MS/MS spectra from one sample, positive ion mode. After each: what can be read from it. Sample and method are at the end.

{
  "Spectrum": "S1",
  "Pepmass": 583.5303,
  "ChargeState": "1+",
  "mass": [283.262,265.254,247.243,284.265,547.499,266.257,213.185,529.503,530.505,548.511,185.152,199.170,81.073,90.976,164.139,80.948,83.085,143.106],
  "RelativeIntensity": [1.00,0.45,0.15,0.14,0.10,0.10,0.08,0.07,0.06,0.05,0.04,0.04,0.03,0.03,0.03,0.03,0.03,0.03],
  "annotation": ["C18H35O2+","C18H33O+","C18H31+","","","","C13H25O2+","","","","","","","","","","",""]
}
C36H71O5+; most likely C36H70O5 as [M+H]+. No structure assigned. Likely class: Fatty Acyls. Estimated probability 0.94. Retention 9.4 min.
Chance of each structure for C36H70O5 [M+H]+: 12-(12-hydroxyoctadecanoyloxy)octadecanoic acid, CCCCCCC(O)CCCCCCCCCCC(=O)OC(CCCCCC)CCCCCCCCCCC(=O)O: 13%; 12-(7-hydroxyoctadecanoyloxy)octadecanoic acid, CCCCCCCCCCCC(O)CCCCCC(=O)OC(CCCCCC)CCCCCCCCCCC(=O)O: 6%; something else: 81%

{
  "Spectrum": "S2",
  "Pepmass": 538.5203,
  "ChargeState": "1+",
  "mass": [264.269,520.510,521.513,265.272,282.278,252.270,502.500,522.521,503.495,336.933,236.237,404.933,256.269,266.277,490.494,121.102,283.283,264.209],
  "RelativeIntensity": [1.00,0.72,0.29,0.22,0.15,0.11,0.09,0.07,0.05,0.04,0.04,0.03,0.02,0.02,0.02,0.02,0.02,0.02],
  "annotation": ["C18H34N+","C34H66NO2+ (H2O lost)","","","C18H36NO+","C17H34N+","C34H64NO+ (2 H2O lost)","","","","","","","","","","",""]
}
Cer 18:1;O2/16:0, C34H67NO3, [M+H]+; ceramide by its class-specific fragments. Double-bond positions are not determined. Retention 9.7 min.

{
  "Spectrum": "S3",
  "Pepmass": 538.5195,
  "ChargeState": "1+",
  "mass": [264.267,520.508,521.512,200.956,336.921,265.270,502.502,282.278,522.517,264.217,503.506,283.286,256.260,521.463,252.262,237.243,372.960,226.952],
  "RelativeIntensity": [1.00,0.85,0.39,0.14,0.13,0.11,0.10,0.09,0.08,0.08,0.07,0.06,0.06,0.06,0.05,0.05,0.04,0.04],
  "annotation": ["C18H34N+","C34H66NO2+ (H2O lost)","","","","","C34H64NO+ (2 H2O lost)","C18H36NO+","","","","","","","","","",""]
}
[M+H]+ of Cer 18:1;O2/16:0, C34H67NO3 (rule-based lipid annotation). Double-bond positions are not determined. Retention 9.7 min.

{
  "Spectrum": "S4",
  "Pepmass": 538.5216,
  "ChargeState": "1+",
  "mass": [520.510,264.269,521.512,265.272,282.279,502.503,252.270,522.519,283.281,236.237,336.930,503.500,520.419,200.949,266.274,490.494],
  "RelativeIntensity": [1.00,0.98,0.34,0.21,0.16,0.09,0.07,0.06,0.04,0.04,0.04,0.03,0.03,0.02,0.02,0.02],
  "annotation": ["C34H66NO2+ (H2O lost)","C18H34N+","","","C18H36NO+","","C17H34N+","","","","","","","","",""]
}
ceramide; Cer 18:1;O2/16:0; C34H67NO3; [M+H]+. Retention 9.7 min.

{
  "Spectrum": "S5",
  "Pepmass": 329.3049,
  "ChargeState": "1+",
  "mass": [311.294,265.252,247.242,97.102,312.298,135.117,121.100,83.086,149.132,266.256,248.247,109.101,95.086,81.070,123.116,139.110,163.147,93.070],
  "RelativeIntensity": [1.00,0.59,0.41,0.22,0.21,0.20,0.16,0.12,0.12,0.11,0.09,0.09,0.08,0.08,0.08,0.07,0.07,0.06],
  "annotation": ["C20H39O2+ (H2O lost)","C18H33O+ (C2H8O2 lost)","C18H31+ (C2H10O3 lost)","C7H13+","","C10H15+","C9H13+","C6H11+","C11H17+","","","C8H13+","C7H11+","C6H9+","C9H15+","","C12H19+",""]
}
Level 3: related to the [M+H]+ ion of Methyl 12-hydroxyoctadecanoate, CCCCCCC(O)CCCCCCCCCCC(=O)OC, with +CH2 (+14.0157 Da). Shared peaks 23, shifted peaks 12. Formula C20H40O3, [M+H]+. Probably one more CH2 (methylated form or homolog); the site is not known. The formula is firmer than the structure. Retention 7.5 min.

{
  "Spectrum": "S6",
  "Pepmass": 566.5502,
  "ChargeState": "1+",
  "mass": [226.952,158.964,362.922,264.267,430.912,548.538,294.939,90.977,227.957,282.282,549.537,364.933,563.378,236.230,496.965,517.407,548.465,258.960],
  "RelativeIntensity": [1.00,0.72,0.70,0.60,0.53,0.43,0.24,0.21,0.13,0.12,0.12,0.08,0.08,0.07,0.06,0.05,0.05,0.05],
  "annotation": ["","","","C18H34N+","","C36H70NO2+ (H2O lost)","","","","C18H36NO+","","","","","","","",""]
}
Fragments are those of a ceramide. Mass fits Cer 18:1;O2/18:0, C36H71NO3, as [M+H]+. Retention 10.4 min.

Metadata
Organism: Homo sapiens
MS platform: impact
Material: feces
Time: day 0
Clinical group: healthy
Extract: ethanol-water (9:1)
Method: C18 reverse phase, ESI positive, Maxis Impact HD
Dataset: Malawi Legume Study
